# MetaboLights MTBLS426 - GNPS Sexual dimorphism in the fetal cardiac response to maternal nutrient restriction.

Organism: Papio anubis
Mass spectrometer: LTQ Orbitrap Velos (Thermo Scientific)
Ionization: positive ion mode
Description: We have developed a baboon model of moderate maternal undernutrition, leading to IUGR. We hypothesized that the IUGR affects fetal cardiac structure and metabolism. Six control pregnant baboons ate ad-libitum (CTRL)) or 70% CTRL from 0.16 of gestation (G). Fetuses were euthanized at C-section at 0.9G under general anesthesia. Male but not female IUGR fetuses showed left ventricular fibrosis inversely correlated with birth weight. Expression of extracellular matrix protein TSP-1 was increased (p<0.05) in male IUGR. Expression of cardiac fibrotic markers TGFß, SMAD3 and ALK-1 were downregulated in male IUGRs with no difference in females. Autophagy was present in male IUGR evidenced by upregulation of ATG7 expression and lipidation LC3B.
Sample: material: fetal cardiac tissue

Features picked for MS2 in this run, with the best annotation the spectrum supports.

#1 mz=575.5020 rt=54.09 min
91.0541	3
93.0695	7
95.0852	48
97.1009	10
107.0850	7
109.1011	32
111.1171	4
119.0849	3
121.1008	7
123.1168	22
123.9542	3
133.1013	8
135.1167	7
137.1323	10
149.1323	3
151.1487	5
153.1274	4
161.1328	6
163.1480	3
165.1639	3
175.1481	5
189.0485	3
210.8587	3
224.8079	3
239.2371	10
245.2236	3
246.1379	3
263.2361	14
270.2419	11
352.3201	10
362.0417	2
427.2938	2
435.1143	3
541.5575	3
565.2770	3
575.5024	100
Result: Ion C37H67O4+, likely [M+H-H2O]+ of C37H68O5; structure open. Class: Glycerolipids.
Fragment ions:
- 91.0541 C7H7+
- 93.0695 C7H9+
- 95.0852 C7H11+
- 97.1009 C7H13+
- 107.0850 C8H11+
- 109.1011 C8H13+
- 111.1171 C8H15+
- 119.0849 C9H11+
- 121.1008 C9H13+
- 123.1168 C9H15+
- 133.1013 C10H13+
- 135.1167 C10H15+
- 137.1323 C10H17+
- 149.1323 C11H17+
- 151.1487 C11H19+
- 153.1274 C10H17O+
- 161.1328 C12H17+
- 163.1480 C12H19+
- 165.1639 C12H21+
- 175.1481 C13H19+
- 239.2371 C16H31O+
- 263.2361 C18H31O+
- 575.5024 C37H67O4+ precursor

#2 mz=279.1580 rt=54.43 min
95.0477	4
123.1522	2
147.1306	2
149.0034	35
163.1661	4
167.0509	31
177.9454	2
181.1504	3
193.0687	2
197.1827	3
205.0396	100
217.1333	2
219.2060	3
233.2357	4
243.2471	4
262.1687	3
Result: Unassigned.

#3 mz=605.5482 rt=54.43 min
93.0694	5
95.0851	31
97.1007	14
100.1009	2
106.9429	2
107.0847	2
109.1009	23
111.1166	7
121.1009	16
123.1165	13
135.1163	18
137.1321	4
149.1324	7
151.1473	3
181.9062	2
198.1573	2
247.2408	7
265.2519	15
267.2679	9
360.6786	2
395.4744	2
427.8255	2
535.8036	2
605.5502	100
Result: Ion C39H73O4+, likely [M+H-H2O]+ of C39H74O5; structure open. Class: Glycerolipids.
Fragment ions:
- 93.0694 C7H9+
- 95.0851 C7H11+
- 97.1007 C7H13+
- 107.0847 C8H11+
- 109.1009 C8H13+
- 111.1166 C8H15+
- 121.1009 C9H13+
- 123.1165 C9H15+
- 135.1163 C10H15+
- 137.1321 C10H17+
- 149.1324 C11H17+
- 151.1473 C11H19+
- 247.2408 C18H31+
- 265.2519 C18H33O+
- 267.2679 C18H35O+
- 605.5502 C39H73O4+ precursor

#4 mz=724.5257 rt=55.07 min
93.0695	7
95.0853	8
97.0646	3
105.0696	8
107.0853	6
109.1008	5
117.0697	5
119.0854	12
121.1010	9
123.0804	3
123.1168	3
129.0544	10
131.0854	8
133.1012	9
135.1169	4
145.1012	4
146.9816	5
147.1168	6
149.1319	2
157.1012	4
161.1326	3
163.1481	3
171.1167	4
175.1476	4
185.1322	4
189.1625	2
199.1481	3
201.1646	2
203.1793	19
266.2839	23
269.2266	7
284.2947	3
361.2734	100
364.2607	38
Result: Composition C41H75NO7P+; not identified further. Class: Glycerophospholipids.
Fragment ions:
- 93.0695 C7H9+
- 95.0853 C7H11+
- 105.0696 C8H9+
- 107.0853 C8H11+
- 109.1008 C8H13+
- 117.0697 C9H9+
- 119.0854 C9H11+
- 121.1010 C9H13+
- 129.0544 C6H9O3+
- 131.0854 C10H11+
- 133.1012 C10H13+
- 145.1012 C11H13+
- 147.1168 C11H15+
- 157.1012 C12H13+
- 171.1167 C13H15+
- 185.1322 C14H17+
- 203.1793 C15H23+
- 266.2839 C18H36N+
- 269.2266 C20H29+
- 361.2734 C23H37O3+
- 364.2607 C18H39NO4P+

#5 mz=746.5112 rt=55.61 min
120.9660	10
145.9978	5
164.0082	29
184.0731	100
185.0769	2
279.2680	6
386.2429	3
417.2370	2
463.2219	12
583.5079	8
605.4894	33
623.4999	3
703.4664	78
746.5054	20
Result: Formula only (level 4): ion C43H73NO7P+; adduct uncertain.
Fragment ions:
- 184.0731 C5H15NO4P+
- 279.2680 C19H35O+
- 463.2219 C25H36O6P+
- 583.5079 C39H67O3+ loss of C4H6NO4P
- 703.4664 C41H68O7P+ loss of C2H5N
- 746.5054 C43H73NO7P+ precursor

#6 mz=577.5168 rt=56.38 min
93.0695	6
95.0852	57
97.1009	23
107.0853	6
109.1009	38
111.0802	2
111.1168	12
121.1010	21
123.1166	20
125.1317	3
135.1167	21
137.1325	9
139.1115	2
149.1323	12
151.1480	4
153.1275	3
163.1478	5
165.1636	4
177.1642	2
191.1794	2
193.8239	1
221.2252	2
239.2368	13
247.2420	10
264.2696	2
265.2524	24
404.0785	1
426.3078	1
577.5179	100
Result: Composition C37H69O4+; not identified further.
Fragment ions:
- 93.0695 C7H9+
- 95.0852 C7H11+
- 97.1009 C7H13+
- 107.0853 C8H11+
- 109.1009 C8H13+
- 111.1168 C8H15+
- 121.1010 C9H13+
- 123.1166 C9H15+
- 125.1317 C9H17+
- 135.1167 C10H15+
- 137.1325 C10H17+
- 149.1323 C11H17+
- 151.1480 C11H19+
- 153.1275 C10H17O+
- 163.1478 C12H19+
- 165.1636 C12H21+
- 239.2368 C16H31O+
- 247.2420 C18H31+
- 265.2524 C18H33O+
- 577.5179 C37H69O4+ precursor

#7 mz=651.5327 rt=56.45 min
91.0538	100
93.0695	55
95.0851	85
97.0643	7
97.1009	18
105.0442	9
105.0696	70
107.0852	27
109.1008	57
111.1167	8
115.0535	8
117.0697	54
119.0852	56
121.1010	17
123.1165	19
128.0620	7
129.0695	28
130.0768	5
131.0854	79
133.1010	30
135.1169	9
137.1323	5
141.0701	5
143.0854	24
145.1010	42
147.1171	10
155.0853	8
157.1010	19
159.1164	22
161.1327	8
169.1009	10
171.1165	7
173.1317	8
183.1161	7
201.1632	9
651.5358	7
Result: Ion C43H71O4+, likely [M+H-H2O]+ of C43H72O5; structure open. Class: Glycerolipids.
Fragment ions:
- 91.0538 C7H7+
- 93.0695 C7H9+
- 95.0851 C7H11+
- 97.0643 C6H9O+
- 97.1009 C7H13+
- 105.0696 C8H9+
- 107.0852 C8H11+
- 109.1008 C8H13+
- 111.1167 C8H15+
- 115.0535 C9H7+
- 117.0697 C9H9+
- 119.0852 C9H11+
- 121.1010 C9H13+
- 123.1165 C9H15+
- 129.0695 C10H9+
- 131.0854 C10H11+
- 133.1010 C10H13+
- 135.1169 C10H15+
- 137.1323 C10H17+
- 141.0701 C11H9+
- 143.0854 C11H11+
- 145.1010 C11H13+
- 147.1171 C11H15+
- 155.0853 C12H11+
- 157.1010 C12H13+
- 159.1164 C12H15+
- 161.1327 C12H17+
- 169.1009 C13H13+
- 171.1165 C13H15+
- 173.1317 C13H17+
- 183.1161 C14H15+
- 201.1632 C15H21+
- 651.5358 C43H71O4+ precursor

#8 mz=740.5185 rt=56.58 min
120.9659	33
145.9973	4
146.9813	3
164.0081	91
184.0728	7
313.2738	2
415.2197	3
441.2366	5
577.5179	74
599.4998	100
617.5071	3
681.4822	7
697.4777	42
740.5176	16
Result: Composition C39H76NNaO8P+; not identified further. Class: Glycerophospholipids.
Fragment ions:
- 164.0081 C2H8NNaO4P+
- 441.2366 C21H39NaO6P+
- 599.4998 C37H68NaO4+ loss of C2H8NO4P
- 697.4777 C37H71NaO8P+ loss of C2H5N
- 740.5176 C39H76NNaO8P+ precursor
